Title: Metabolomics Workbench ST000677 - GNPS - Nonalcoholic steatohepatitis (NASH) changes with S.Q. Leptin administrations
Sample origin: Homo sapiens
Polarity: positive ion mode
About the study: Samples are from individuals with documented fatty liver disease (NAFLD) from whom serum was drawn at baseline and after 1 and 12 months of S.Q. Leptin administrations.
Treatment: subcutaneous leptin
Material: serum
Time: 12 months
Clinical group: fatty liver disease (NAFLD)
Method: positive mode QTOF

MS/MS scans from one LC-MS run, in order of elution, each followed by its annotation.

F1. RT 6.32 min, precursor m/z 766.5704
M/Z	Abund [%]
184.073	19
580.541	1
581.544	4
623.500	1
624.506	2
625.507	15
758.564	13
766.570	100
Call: ether phosphatidylcholine; PC O-36:5; C44H80NO7P; [M+H]+.
Annotated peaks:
184.073 C5H15NO4P+
766.570 C44H81NO7P+ (precursor)

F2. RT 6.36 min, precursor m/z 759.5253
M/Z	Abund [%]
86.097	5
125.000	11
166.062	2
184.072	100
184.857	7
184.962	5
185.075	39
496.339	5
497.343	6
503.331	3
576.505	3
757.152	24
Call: Unknown.

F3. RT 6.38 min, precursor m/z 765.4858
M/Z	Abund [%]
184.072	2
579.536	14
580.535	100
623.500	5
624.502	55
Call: Not annotated.
